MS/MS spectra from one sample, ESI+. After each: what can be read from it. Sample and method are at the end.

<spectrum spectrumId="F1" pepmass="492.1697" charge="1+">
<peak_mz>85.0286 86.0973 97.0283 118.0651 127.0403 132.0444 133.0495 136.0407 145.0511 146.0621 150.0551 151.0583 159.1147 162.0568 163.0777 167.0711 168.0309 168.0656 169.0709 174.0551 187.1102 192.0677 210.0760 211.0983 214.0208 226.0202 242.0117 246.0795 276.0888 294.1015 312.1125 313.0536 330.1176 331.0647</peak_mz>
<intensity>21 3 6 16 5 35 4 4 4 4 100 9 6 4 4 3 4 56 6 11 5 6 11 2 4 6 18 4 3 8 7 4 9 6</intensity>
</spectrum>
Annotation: Likely formula C20H29NO13 ([M+H]+, ion C20H30NO13+). Confidence 0.94. It comes off at 43 s.
Fragment ions: 331.0647 = C13H15O10+ | 330.1176 = C14H20NO8+ | 226.0202 = C5H8NO9+ | 210.0760 = C10H12NO4+ | 174.0551 = C10H8NO2+ | 168.0656 = C8H10NO3+ | 150.0551 = C8H8NO2+ | 132.0444 = C8H6NO+ | 118.0651 = C8H8N+ | 97.0283 = C5H5O2+ | 85.0286 = C4H5O2+

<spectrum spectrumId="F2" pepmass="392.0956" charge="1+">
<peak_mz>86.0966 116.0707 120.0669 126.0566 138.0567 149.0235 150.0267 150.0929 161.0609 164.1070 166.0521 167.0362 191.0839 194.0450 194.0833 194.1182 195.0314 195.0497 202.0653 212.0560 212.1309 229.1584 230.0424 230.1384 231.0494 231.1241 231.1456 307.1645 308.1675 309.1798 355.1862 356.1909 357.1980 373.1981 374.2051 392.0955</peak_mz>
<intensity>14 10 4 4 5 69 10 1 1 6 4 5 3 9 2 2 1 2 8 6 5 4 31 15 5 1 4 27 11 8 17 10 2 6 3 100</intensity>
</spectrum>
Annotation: Likely formula C16H19NO9 ([M+Na]+, ion C16H19NNaO9+). Another ion of the same compound would help confirm this. Confidence 0.92. It comes off at 80 s.
Fragment ions: 392.0955 = precursor | 231.0494 = C9H11O7+ | 230.0424 = C10H9NNaO4+ | 212.0560 = C9H10NO5+ | 202.0653 = C15H8N+ | 194.0450 = C9H8NO4+ | 164.1070 = C10H14NO+ | 149.0235 = C8H5O3+ | 116.0707 = C5H10NO2+ | 86.0966 = C5H12N+

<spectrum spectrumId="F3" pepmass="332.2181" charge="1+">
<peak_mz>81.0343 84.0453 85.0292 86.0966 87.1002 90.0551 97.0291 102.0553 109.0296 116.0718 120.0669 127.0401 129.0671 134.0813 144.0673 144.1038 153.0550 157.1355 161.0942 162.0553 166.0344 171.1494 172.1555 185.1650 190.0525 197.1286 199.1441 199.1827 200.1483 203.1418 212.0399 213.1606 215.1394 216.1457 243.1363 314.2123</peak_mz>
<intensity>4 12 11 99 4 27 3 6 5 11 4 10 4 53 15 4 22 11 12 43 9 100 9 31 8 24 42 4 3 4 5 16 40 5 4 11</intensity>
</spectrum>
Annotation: Likely formula C15H29N3O5 ([M+H]+, ion C15H30N3O5+). Confidence 0.99. It comes off at 74 s.
Fragment ions: 215.1394 = C10H19N2O3+ | 213.1606 = C11H21N2O2+ | 199.1441 = C10H19N2O2+ | 197.1286 = C10H17N2O2+ | 185.1650 = C10H21N2O+ | 171.1494 = C9H19N2O+ | 162.0553 = C9H8NO2+ | 161.0942 = C9H11N3+• | 153.0550 = C8H9O3+ | 144.0673 = C9H8N2+• | 134.0813 = C5H12NO3+ | 102.0553 = C4H8NO2+ | 90.0551 = C3H8NO2+ | 86.0966 = C5H12N+ | 85.0292 = C4H5O2+ | 84.0453 = C4H6NO+
Structure candidates for C15H29N3O5 [M+H]+, most likely first: Leu-Val-Thr, CC(C)CC(N)C(=O)NC(C(=O)NC(C(=O)O)C(C)O)C(C)C 6% | CC(C)C(N)C(=O)NC(C(=O)NC(C(=O)O)C(C)CO)C(C)C (in silico) 4% | not listed 90%

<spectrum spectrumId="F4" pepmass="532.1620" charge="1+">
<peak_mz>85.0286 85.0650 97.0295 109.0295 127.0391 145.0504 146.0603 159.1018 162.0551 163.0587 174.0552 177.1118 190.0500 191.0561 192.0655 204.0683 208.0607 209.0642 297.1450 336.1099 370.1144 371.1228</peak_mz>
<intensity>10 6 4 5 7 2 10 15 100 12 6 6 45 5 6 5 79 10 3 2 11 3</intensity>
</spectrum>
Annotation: Likely formula C22H29NO14 ([M+H]+, ion C22H30NO14+). Confidence 0.95. It comes off at 87 s.
Fragment ions: 370.1144 = C16H20NO9+ | 208.0607 = C10H10NO4+ | 192.0655 = C10H10NO3+ | 190.0500 = C10H8NO3+ | 177.1118 = C8H17O4+ | 174.0552 = C10H8NO2+ | 162.0551 = C9H8NO2+ | 159.1018 = C8H15O3+ | 146.0603 = C9H8NO+ | 127.0391 = C6H7O3+ | 85.0650 = C5H9O+ | 85.0286 = C4H5O2+

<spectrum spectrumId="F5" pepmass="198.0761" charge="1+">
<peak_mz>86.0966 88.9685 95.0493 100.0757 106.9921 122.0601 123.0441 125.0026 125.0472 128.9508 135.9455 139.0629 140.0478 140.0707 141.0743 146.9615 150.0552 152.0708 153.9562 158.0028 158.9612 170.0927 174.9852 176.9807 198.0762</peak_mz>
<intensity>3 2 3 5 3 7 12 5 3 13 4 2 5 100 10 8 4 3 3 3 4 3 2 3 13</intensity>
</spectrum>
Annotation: Likely formula C9H11NO4 ([M+H]+, ion C9H12NO4+). Confidence 0.94. It comes off at 87 s.
Fragment ions: 198.0762 = precursor | 150.0552 = C8H8NO2+ loss of CH4O2 | 140.0707 = C7H10NO2+ loss of C2H2O2 | 123.0441 = C7H7O2+ loss of C2H5NO2 | 122.0601 = C7H8NO+ loss of C2H4O3 | 100.0757 = C5H10NO+ loss of C4H2O3
Structure candidates for C9H11NO4 [M+H]+, most likely first: 2-hydroxy-N-(2-hydroxy-4-methoxyphenyl)acetamide, COc1ccc(NC(=O)CO)c(O)c1 16% | COc1ccc(O)c(NC(=O)CO)c1 (in silico) 3% | not listed 81%

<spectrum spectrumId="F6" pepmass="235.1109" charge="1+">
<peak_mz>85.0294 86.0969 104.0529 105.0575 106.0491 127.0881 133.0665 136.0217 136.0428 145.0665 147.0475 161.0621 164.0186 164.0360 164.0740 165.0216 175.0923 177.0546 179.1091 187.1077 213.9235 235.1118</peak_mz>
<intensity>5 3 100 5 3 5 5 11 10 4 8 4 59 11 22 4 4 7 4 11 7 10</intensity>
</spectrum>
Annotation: Likely formula C9H18N2O3S ([M+H]+, ion C9H19N2O3S+). Likely class: Carboxylic acids and derivatives. Confidence 0.98. It comes off at 50 s.
Fragment ions: 235.1118 = precursor | 187.1077 = C8H15N2O3+ loss of CH4S | 179.1091 = C8H19O2S+ loss of CN2O | 164.0740 = C6H14NO2S+ loss of C3H5NO | 147.0475 = C6H11O2S+ loss of C3H8N2O | 136.0428 = C4H10NO2S+ loss of C5H9NO | 136.0217 = C7H6NS+ loss of C2H13NO3 | 104.0529 = C4H10NS+ | 85.0294 = C4H5O2+

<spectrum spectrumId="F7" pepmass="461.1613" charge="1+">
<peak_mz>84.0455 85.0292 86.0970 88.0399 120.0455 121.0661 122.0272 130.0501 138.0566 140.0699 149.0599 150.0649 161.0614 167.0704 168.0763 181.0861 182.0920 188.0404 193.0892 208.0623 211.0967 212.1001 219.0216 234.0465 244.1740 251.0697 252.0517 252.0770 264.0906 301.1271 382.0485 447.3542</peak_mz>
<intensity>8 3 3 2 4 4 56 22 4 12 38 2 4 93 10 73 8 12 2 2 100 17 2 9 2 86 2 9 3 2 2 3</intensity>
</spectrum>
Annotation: Likely formula C19H28N2O9S ([M+H]+, ion C19H29N2O9S+). Likely class: Carboxylic acids and derivatives. Confidence 0.99. It comes off at 75 s.
Fragment ions: 211.0967 = C11H15O4+ | 188.0404 = C3H10NO8+ | 181.0861 = C10H13O3+ | 167.0704 = C9H11O3+ | 149.0599 = C9H9O2+ | 140.0699 = C7H10NO2+ | 130.0501 = C5H8NO3+ | 122.0272 = C3H8NO2S+
Structure candidates for C19H28N2O9S [M+H]+, most likely first: COc1cc(C(CCO)SCC(NC(=O)CCC(N)C(=O)O)C(=O)O)cc(OC)c1O (in silico) 16% | not listed 84%

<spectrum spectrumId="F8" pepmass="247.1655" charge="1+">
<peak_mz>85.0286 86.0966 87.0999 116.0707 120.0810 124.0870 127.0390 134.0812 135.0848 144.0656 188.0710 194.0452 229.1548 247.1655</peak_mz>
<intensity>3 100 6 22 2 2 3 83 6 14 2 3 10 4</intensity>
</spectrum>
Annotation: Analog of Leu-Glu (CC(C)CC(N)C(=O)NC(CCC(=O)O)C(=O)O); mass difference -13.9793, +H2 -O. So [M+H]+ of C11H22N2O4. The scaffold is a hypothesis. It comes off at 61 s.
Fragment ions: 247.1655 = precursor | 229.1548 = C11H21N2O3+ loss of H2O | 134.0812 = C5H12NO3+ | 116.0707 = C5H10NO2+ | 86.0966 = C5H12N+ | 85.0286 = C4H5O2+

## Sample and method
Organism or sample type: Zea mays with Bacillus subtilis
MS platform: Q-Exactive
Preparation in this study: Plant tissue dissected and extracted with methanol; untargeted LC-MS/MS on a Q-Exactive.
Extract: methanol
Treatment: Bacillus subtilis inoculation
Material: corn plant tissue
Dataset: Corn-Bacillus Interaction V
